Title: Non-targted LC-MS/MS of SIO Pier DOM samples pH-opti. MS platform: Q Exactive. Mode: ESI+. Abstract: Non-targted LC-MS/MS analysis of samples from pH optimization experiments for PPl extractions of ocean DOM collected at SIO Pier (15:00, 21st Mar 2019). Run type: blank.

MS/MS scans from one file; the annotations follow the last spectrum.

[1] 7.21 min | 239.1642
123.0803=100;
121.1011=23 C9H13+;
163.1117=12 C11H15O+ loss of C3H8O2;
101.0598=10 C5H9O2+;
181.1222=9 C11H17O2+ loss of C3H6O;
221.1172=8;
179.1062=7 C11H15O2+ loss of C3H8O;
221.1532=7 C14H21O2+ loss of H2O;
163.0750=6;
193.1225=6 C12H17O2+ loss of C2H6O;
109.1010=5 C8H13+;
239.1628=5 C14H23O3+ precursor;
203.1435=5 C14H19O+ loss of 2 H2O;
139.1116=5 C9H15O+;
137.0961=4 C9H13O+;
97.0649=4 C6H9O+;
113.0594=4 C6H9O2+;
95.0854=4 C7H11+;
161.1325=4 C12H17+ loss of C2H6O3
[2] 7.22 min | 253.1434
165.0544=100 C9H9O3+ loss of C5H12O;
235.0962=66;
207.1012=58 C12H15O3+ loss of C2H6O;
179.1065=53 C11H15O2+ loss of C3H6O2;
253.1428=30 C14H21O4+ precursor;
195.1012=24 C11H15O3+ loss of C3H6O;
137.0595=21 C8H9O2+;
235.1319=19 C14H19O3+ loss of H2O;
175.1115=18 C12H15O+ loss of C2H6O3;
119.0855=18 C9H11+;
177.0910=17 C11H13O2+ loss of C3H8O2;
123.0803=15;
151.0755=15 C9H11O2+;
151.1116=14 C10H15O+;
137.0958=14 C9H13O+;
193.1222=14 C12H17O2+ loss of C2H4O2;
109.0646=12 C7H9O+;
121.1011=12 C9H13+;
133.1009=12 C10H13+;
149.0961=11 C10H13O+;
189.1272=10 C13H17O+ loss of CH2O2 + H2O;
217.1228=10 C14H17O2+ loss of 2 H2O;
107.0857=10 C8H11+;
95.0855=10 C7H11+;
207.1356=9;
135.0801=9 C9H11O+;
235.1691=9;
179.0708=8 C10H11O3+ loss of C4H10O;
161.0965=8 C11H13O+ loss of C3H8O3;
157.1008=7 C12H13+ loss of C2H8O4;
109.1010=7 C8H13+;
99.0439=7 C5H7O2+;
225.1121=7 C12H17O4+ loss of C2H4;
197.0805=7 C10H13O4+ loss of C4H8;
111.0802=6 C7H11O+;
189.0912=6 C12H13O2+ loss of C2H8O2
[3] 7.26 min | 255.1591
191.1064=100 C12H15O2+ loss of C2H8O2;
139.0752=93 C8H11O2+;
209.1171=78 C12H17O3+ loss of C2H6O;
179.1065=65 C11H15O2+ loss of C3H8O2;
237.1483=50 C14H21O3+ loss of H2O;
111.0804=39 C7H11O+;
237.1126=31;
123.0803=27;
153.0908=26 C9H13O2+;
137.0960=25 C9H13O+;
181.0859=24 C10H13O3+ loss of C4H10O;
107.0855=19 C8H11+;
255.1591=16 C14H23O4+ precursor;
121.1010=16 C9H13+;
219.1376=15 C14H19O2+ loss of 2 H2O;
163.1117=15 C11H15O+ loss of C3H8O3;
109.1010=15 C8H13+;
159.1169=15 C12H15+ loss of C2H8O4;
209.1516=14;
109.0647=13 C7H9O+;
95.0854=13 C7H11+;
191.1427=12 C13H19O+ loss of CH2O2 + H2O;
135.0804=12 C9H11O+;
177.1273=11 C12H17O+ loss of C2H6O3;
125.0959=11 C8H13O+;
163.0754=9;
93.0700=9 C7H9+;
149.0958=8 C10H13O+;
83.0854=7 C6H11+;
99.0441=7 C5H7O2+;
97.0647=7 C6H9O+;
83.0491=7 C5H7O+;
135.1170=7 C10H15+;
119.0852=7 C9H11+;
81.0700=6 C6H9+;
181.1221=6 C11H17O2+ loss of C3H6O2

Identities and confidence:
1 (239.1642): Ion formula C14H23O3+; adduct and structure open.
2 (253.1434): Likely formula C14H20O4 ([M+H]+, ion C14H21O4+).
3 (255.1591): Ion formula C14H23O4+; adduct and structure open.
